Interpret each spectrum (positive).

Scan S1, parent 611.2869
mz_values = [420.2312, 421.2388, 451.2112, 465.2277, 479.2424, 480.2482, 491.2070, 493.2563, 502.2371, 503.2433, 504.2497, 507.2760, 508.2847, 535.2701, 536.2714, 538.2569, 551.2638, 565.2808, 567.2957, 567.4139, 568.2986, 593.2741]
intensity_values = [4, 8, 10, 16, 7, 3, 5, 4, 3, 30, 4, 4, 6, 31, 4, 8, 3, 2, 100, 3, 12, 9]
label = ["", "", "", "C29H29N4O2+ loss of C6H10O4", "C30H31N4O2+ loss of C5H8O4", "", "C30H27N4O3+ loss of C5H12O3", "", "", "", "", "", "C34H38NO3+ loss of CHN3O3", "C33H35N4O3+ loss of C2H4O3", "", "C34H36NO5+ loss of CH3N3O", "", "", "C34H39N4O4+ loss of CO2", "", "", "C35H37N4O5+ loss of H2O"]
ID: Likely formula C35H38N4O6 ([M+H]+, ion C35H39N4O6+). It comes off at 4.9 min.
Structure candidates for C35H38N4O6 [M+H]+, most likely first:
  CCC1c2cc3[nH]c4c(c3C)C(=O)C(C(=O)O)c4c3nc(cc4[nH]c(cc(n2)C1C)c(C(C)=O)c4C)C(C)C3CCC(=O)OC 19%
  CCC1c2cc3[nH]c4c(c3C)C(=O)C(C(=O)OC)c4c3nc(cc4[nH]c(cc(n2)C1C)c(C(C)=O)c4C)C(C)C3CCC(=O)O 4%
  other 77%

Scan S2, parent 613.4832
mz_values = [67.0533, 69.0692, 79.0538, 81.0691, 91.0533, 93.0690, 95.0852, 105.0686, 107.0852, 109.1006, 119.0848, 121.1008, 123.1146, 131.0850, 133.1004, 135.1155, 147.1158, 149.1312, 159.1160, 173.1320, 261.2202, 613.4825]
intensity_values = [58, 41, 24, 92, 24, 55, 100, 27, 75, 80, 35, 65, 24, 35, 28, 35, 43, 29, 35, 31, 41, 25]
label = ["C5H7+", "C5H9+", "C6H7+", "C6H9+", "C7H7+", "C7H9+", "C7H11+", "C8H9+", "C8H11+", "C8H13+", "C9H11+", "C9H13+", "", "C10H11+", "C10H13+", "C10H15+", "C11H15+", "C11H17+", "C12H15+", "C13H17+", "C18H29O+", "C39H65O5+ (precursor)"]
ID: Composition C39H65O5+; not identified further. Class: Glycerolipids. It comes off at 5.7 min.

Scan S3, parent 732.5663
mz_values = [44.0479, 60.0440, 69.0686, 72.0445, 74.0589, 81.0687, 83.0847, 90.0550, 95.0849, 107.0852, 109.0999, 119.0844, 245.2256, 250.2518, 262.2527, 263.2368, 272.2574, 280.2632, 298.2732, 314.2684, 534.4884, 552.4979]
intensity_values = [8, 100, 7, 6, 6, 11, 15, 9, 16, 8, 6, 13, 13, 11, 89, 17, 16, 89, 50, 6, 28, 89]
label = ["", "C2H6NO+", "C5H9+", "C3H6NO+", "C3H8NO+", "C6H9+", "C6H11+", "C3H8NO2+", "C7H11+", "C8H11+", "C8H13+", "C9H11+", "C18H29+", "C17H32N+", "C18H32N+", "C18H31O+", "C16H34NO2+", "C18H34NO+", "C18H36NO2+", "C18H36NO3+", "C34H64NO3+ loss of C6H14O7", "C34H66NO4+ loss of C6H12O6"]
ID: Likely formula C40H77NO10 ([M+H]+, ion C40H78NO10+). Class: Sphingolipids. It comes off at 5.8 min.

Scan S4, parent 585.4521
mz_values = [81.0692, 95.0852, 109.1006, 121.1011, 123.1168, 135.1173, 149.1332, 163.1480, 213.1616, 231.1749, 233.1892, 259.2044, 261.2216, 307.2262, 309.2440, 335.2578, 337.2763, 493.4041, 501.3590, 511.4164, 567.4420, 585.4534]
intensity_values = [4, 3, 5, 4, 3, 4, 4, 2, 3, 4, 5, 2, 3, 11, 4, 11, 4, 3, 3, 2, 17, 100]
label = ["C6H9+", "C7H11+", "C8H13+", "C9H13+", "C9H15+", "C10H15+", "C11H17+", "C12H19+", "C16H21+", "C16H23O+", "C16H25O+", "C18H27O+", "C18H29O+", "C19H31O3+", "", "C21H35O3+", "", "C34H53O2+ loss of C3H8O3", "C31H49O5+ loss of C6H12", "C34H55O3+ loss of C3H6O2", "C37H59O4+ loss of H2O", "C37H61O5+ (precursor)"]
ID: Composition C37H61O5+; not identified further. It comes off at 6.0 min.

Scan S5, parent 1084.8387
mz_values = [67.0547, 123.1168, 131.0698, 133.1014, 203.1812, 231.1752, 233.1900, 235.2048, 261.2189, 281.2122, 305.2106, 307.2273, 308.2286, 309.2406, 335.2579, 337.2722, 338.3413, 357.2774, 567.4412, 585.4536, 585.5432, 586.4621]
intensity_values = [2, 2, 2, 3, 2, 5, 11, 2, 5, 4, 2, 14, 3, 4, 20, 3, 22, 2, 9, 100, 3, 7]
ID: Unknown. It comes off at 6.0 min.

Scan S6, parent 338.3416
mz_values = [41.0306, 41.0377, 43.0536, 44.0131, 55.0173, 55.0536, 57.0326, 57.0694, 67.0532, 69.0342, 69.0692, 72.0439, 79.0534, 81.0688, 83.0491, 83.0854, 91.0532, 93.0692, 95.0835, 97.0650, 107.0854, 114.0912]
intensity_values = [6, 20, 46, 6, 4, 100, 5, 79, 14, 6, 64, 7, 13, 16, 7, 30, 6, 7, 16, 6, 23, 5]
label = ["", "C3H5+", "C3H7+", "CH2NO+", "", "C4H7+", "C3H5O+", "C4H9+", "C5H7+", "C4H5O+", "C5H9+", "C3H6NO+", "C6H7+", "C6H9+", "C5H7O+", "C6H11+", "C7H7+", "C7H9+", "", "C6H9O+", "C8H11+", "C6H12NO+"]
ID: Composition C22H44NO+; not identified further. Class: Fatty Acyls. It comes off at 6.0 min.

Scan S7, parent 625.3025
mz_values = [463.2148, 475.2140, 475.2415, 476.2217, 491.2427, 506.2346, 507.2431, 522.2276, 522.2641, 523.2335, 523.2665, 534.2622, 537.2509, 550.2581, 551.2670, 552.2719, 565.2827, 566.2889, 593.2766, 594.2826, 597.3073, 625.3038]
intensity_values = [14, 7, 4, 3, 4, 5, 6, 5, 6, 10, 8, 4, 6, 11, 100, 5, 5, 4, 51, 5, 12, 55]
label = ["", "", "", "", "", "C33H32NO4+ loss of C3H9N3O2", "", "C33H32NO5+ loss of C3H9N3O", "C34H36NO4+ loss of C2H5N3O2", "C31H31N4O4+ loss of C5H10O2", "C32H35N4O3+ loss of C4H6O3", "", "C32H33N4O4+ loss of C4H8O2", "C35H36NO5+ loss of CH5N3O", "C33H35N4O4+ loss of C3H6O2", "", "C34H37N4O4+ loss of C2H4O2", "", "C35H37N4O5+ loss of CH4O", "", "C35H41N4O5+ loss of CO", "C36H41N4O6+ (precursor)"]
ID: Likely formula C36H40N4O6 ([M+H]+, ion C36H41N4O6+). It comes off at 6.1 min.
Structure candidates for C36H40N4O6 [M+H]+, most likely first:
  CCC1c2cc3[nH]c4c(c3C)C(=O)C(C(=O)OC)c4c3nc(cc4[nH]c(cc(n2)C1C)c(C(C)=O)c4C)C(C)C3CCC(=O)OC 8%
  COC(=O)CCC1=C(C)c2cc3[nH]c(cc3C)cc3[nH]c(cc4nc(cc1n2)C(CCC(=O)OC)=C4C)c(CCC(=O)OC)c3C 4%
  other 88%

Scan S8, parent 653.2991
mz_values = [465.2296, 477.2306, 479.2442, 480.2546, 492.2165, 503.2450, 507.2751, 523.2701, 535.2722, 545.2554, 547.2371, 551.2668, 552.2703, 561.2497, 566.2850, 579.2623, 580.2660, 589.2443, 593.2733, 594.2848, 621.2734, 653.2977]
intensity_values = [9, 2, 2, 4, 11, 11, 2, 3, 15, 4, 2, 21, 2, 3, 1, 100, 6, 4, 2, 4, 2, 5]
label = ["", "", "", "", "C32H30NO4+ loss of C5H11N3O3", "", "", "", "C33H35N4O3+ loss of C4H6O4", "", "", "C33H35N4O4+ loss of C4H6O3", "", "", "", "C34H35N4O5+ loss of C3H6O2", "", "", "", "", "", "C37H41N4O7+ (precursor)"]
ID: Likely formula C37H40N4O7 ([M+H]+, ion C37H41N4O7+). Class: Tetrapyrroles and derivatives. It comes off at 6.1 min.
Structure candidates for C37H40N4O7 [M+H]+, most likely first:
  C=Cc1c(C)c2cc3nc(c4c5nc(cc6[nH]c(cc1[nH]2)c(C)c6CC)C(C)=C5C(=O)OC4(OC)C(=O)OC)C(CCC(=O)OC)C3C 25%
  C=Cc1c2[nH]c(c1C)C=C1N=C(C(=C(O)C(=O)OC)C3=NC(=CC4=NC(=C2)C(C)=C4CC)C(C)=C3C(=O)OC)C(CCC(=O)OC)C1C 24%
  CCC1=C(C=O)c2cc3[nH]c(cc4nc(c5c6[nH]c(cc1n2)c(C)c6C(=O)C5(OC)C(=O)OC)C(CCC(=O)OC)C4C)c(C)c3CC (in silico) 3%
  other 48%

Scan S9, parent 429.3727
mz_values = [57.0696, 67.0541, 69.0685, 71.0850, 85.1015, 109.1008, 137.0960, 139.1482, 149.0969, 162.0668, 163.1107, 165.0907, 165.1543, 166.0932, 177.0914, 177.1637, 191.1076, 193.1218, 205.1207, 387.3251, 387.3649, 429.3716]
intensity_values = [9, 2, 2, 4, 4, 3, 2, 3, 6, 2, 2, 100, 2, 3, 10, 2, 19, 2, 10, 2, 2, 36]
label = ["C4H9+", "", "", "C5H11+", "C6H13+", "", "", "", "", "", "", "C10H13O2+", "", "", "C11H13O2+", "", "", "", "C13H17O2+", "", "", "C29H49O2+ (precursor)"]
ID: Composition C29H49O2+; not identified further. Class: Prenol lipids. It comes off at 7.0 min.
Structure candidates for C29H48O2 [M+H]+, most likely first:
  Cc1c(C)c2c(c(C)c1O)CCC(C)(C=CCC(C)CCCC(C)CCCC(C)C)O2 26%
  other 74%

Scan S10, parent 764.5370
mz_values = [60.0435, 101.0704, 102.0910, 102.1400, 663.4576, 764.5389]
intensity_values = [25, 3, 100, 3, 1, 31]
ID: No annotation. It comes off at 8.9 min.

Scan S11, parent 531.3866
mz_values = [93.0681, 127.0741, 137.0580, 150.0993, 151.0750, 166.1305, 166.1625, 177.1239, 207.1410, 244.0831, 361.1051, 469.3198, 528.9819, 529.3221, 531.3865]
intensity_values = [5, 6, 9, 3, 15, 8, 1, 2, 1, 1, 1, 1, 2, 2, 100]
label = ["", "C7H11O2+", "", "", "C9H11O2+", "", "", "", "", "", "", "", "", "", "C27H56NaO8+ (precursor)"]
ID: Likely formula C27H56O8 ([M+Na]+, ion C27H56NaO8+). Class: Organooxygen compounds. Another ion of the same compound would help confirm this. It comes off at 9.3 min.

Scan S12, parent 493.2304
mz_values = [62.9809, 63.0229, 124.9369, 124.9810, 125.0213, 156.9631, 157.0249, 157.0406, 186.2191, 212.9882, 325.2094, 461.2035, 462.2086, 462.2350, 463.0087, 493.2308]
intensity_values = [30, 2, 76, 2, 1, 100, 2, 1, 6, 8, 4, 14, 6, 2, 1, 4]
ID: Unknown. It comes off at 9.8 min.

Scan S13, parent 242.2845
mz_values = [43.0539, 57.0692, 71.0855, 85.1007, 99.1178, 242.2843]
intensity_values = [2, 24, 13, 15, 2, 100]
label = ["C3H7+ loss of C13H29N", "C4H9+ loss of C12H27N", "C5H11+ loss of C11H25N", "C6H13+ loss of C10H23N", "", "C16H36N+ (precursor)"]
ID: Composition C16H36N+; not identified further. Class: Organonitrogen compounds. It comes off at 9.8 min.

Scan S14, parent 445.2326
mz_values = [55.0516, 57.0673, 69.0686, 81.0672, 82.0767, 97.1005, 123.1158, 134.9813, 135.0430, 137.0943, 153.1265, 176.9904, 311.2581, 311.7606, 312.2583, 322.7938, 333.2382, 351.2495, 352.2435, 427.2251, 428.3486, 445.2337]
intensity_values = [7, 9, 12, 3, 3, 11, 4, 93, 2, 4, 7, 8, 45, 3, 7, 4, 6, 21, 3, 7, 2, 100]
label = ["", "", "C5H9+", "", "", "C7H13+", "C9H15+", "CH5NaO4P+", "", "C7H14NaO+", "C10H17O+", "", "C19H35O3+ loss of CH4NaO4P", "", "", "", "C19H34NaO3+ loss of CH5O4P", "C19H36NaO4+ loss of CH3O3P", "", "", "", "C20H39NaO7P+ (precursor)"]
ID: Likely formula C20H39O7P ([M+Na]+, ion C20H39NaO7P+). Class: Glycerophospholipids. It comes off at 9.8 min.
Structure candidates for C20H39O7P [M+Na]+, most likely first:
  CCCCCCC=CCCCCCCCC(=O)OCC(O)COP(=O)(O)OC (in silico) 21%
  other 79%

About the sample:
Source: Thapsia garganica
Preparation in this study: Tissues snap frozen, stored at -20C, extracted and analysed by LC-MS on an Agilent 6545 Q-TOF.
Study: Thapsia Chemical Defense
MassIVE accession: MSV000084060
